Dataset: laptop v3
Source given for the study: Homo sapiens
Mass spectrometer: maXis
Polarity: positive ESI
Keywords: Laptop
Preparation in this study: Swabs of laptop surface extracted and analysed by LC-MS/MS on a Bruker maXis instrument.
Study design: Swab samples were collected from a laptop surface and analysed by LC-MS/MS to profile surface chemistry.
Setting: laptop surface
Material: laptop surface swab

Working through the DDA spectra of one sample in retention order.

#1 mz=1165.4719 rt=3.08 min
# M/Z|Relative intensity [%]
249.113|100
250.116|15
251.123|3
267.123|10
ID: Ion formula C56H77O26+; adduct and structure open. Class: Lignan glycosides. (p = 1.00).
Candidates for C28H38O13 [2M+H]+, with the chance of each: 30% Lyoniresinol 9'-glucoside, COc1cc(C2c3c(cc(OC)c(O)c3OC)CC(CO)C2COC2OC(CO)C(O)C(O)C2O)cc(OC)c1O | 12% Lyoniresinol 9-glucoside, COc1cc(C2c3c(cc(OC)c(O)c3OC)CC(COC3OC(CO)C(O)C(O)C3O)C2CO)cc(OC)c1O | 3% COc1cc(C2c3c(cc(OC)c(OC)c3O)CC(COC3OC(CO)C(O)C(O)C3O)C2CO)cc(O)c1OC | 55% other
Peaks: 249.113 C14H17O4+ | 267.123 C14H19O5+

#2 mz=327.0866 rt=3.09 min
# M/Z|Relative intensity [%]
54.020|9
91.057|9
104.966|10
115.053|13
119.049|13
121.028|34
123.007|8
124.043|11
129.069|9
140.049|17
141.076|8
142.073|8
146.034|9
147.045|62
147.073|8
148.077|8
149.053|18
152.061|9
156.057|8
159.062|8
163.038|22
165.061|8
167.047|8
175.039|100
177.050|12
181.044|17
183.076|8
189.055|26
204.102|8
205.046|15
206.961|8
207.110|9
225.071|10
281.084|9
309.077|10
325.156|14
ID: Ion formula C18H15O6+; adduct and structure open. (p = 0.99).
Peaks: 119.049 C8H7O+ | 121.028 C7H5O2+ | 129.069 C10H9+ | 147.045 C9H7O2+ | 163.038 C9H7O3+ | 175.039 C10H7O3+ | 189.055 C11H9O3+ | 309.077 C18H13O5+ loss of H2O

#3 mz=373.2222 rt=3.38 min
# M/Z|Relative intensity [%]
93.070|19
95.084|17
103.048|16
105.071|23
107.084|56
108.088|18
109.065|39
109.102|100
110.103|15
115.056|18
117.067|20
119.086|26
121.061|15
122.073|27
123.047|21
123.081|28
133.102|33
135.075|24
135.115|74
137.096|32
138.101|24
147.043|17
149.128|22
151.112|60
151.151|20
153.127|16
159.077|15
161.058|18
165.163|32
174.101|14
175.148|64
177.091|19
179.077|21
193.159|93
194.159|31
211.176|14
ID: C19H33O7+; most likely C19H32O7 as [M+H]+. No structure assigned. (p = 0.92).
Peaks: 93.070 C7H9+ | 107.084 C8H11+ | 109.065 C7H9O+ | 109.102 C8H13+ | 119.086 C9H11+ | 122.073 C8H10O+• | 123.081 C8H11O+ | 133.102 C10H13+ | 137.096 C9H13O+ | 147.043 C9H7O2+ | 151.112 C10H15O+ | 153.127 C10H17O+ | 165.163 C12H21+ | 175.148 C13H19+ | 177.091 C11H13O2+ | 193.159 C13H21O+

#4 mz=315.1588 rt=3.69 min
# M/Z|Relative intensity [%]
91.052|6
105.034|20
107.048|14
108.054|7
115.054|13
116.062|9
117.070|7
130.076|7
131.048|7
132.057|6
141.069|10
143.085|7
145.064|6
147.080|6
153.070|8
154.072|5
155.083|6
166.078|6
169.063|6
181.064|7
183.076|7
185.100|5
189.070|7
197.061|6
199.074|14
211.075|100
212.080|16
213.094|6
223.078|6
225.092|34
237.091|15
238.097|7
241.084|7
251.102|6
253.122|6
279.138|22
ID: C19H23O4+; most likely C19H22O4 as [M+H]+. No structure assigned. (p = 0.91).
Candidates for C19H22O4 [M+H]+, with the chance of each: 14% Oc1ccc2cc1Oc1ccc(cc1)CCC(O)CC(O)CC2 | 3% Oc1ccc2cc1-c1cc(ccc1O)CCC(O)CC(O)CC2 | 83% other
Peaks: 105.034 C7H5O+ | 107.048 C7H7O+ | 115.054 C9H7+ | 117.070 C9H9+ | 131.048 C9H7O+ | 143.085 C11H11+ | 145.064 C10H9O+ | 147.080 C10H11O+ | 153.070 C12H9+ | 181.064 C13H9O+ | 199.074 C13H11O2+ | 211.075 C14H11O2+ | 225.092 C15H13O2+ loss of C4H10O2 | 237.091 C16H13O2+ loss of C3H10O2 | 241.084 C15H13O3+ loss of C4H10O | 253.122 C17H17O2+ loss of C2H6O2 | 279.138 C19H19O2+ loss of 2 H2O

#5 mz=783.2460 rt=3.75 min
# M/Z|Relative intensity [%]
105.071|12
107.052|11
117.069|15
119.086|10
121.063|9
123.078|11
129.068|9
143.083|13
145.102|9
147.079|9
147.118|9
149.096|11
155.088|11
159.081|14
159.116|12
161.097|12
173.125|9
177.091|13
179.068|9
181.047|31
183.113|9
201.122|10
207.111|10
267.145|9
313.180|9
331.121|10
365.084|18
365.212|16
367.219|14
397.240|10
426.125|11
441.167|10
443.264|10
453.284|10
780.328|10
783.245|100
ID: C37H44NaO17+; most likely C37H44O17 as [M+Na]+. No structure assigned. This ion alone may not settle the call. (p = 0.90).
Peaks: 117.069 C9H9+ | 119.086 C9H11+ | 121.063 C6H10NaO+ | 123.078 C6H12NaO+ | 145.102 C11H13+ | 147.079 C8H12NaO+ | 149.096 C10H13O+ | 159.081 C11H11O+ | 159.116 C12H15+ | 161.097 C11H13O+ | 177.091 C11H13O2+ | 179.068 C8H12NaO3+ | 181.047 C7H10NaO4+ | 267.145 C11H23O7+ | 313.180 C20H25O3+ | 365.084 C15H18NaO9+ | 365.212 C24H29O3+ | 783.245 precursor

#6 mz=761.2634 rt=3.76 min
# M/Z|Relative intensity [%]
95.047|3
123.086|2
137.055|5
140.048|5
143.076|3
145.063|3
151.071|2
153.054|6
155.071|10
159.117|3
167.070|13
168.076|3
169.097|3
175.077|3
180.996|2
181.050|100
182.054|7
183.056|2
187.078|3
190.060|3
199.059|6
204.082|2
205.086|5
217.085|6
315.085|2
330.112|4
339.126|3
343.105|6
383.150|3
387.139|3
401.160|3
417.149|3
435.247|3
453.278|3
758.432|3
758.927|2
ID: C37H45O17+; most likely C37H44O17 as [M+H]+. No structure assigned. (p = 0.92).
Candidates for C37H44O17 [M+H]+, with the chance of each: 20% COc1cc(C(=O)OCC2OC(Oc3c(OC)cc(C4OCC5C(c6cc(OC)c(O)c(OC)c6)OCC45)cc3OC)C(O)C(O)C2O)cc(OC)c1O (in silico) | 80% other
Peaks: 153.054 C8H9O3+ | 155.071 C8H11O3+ | 167.070 C9H11O3+ | 181.050 C9H9O4+ | 199.059 C9H11O5+ | 205.086 C12H13O3+ | 217.085 C13H13O3+

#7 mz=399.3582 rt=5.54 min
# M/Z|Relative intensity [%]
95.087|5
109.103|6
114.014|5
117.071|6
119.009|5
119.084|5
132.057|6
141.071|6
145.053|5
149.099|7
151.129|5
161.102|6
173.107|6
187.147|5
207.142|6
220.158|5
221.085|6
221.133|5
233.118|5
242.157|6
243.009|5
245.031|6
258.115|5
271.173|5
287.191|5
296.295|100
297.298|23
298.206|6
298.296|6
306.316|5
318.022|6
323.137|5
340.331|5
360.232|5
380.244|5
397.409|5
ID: C23H47N2O3+; most likely C23H46N2O3 as [M+H]+. No structure assigned. Class: Carboxylic acids and derivatives. (p = 0.95).
Candidates for C23H46N2O3 [M+H]+, with the chance of each: 49% pendecamaine, CCCCCCCCCCCCCCCC(=O)NCCC[N+](C)(C)CC(=O)[O-] | 51% other
Peaks: 117.071 C9H9+ | 119.084 C9H11+ | 187.147 C14H19+ | 296.295 C19H38NO+ | 306.316 C21H40N+ loss of C2H7NO3

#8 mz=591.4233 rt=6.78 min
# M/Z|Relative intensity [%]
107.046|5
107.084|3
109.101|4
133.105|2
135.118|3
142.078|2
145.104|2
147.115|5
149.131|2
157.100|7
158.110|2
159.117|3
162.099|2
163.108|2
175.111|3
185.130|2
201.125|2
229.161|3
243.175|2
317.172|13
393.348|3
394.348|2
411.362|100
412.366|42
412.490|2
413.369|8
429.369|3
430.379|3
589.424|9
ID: C35H59O7+; most likely C35H58O7 as [M+H]+. No structure assigned. (p = 0.90).
Candidates for C35H58O7 [M+H]+, with the chance of each: 47% CCC(CCC(C)C1CCC2C3C(=O)C=C4CC(OC5OC(CO)C(O)C(O)C5O)CCC4(C)C3CCC12C)C(C)C | 53% other
Peaks: 109.101 C8H13+ | 157.100 C12H13+ | 411.362 C29H47O+
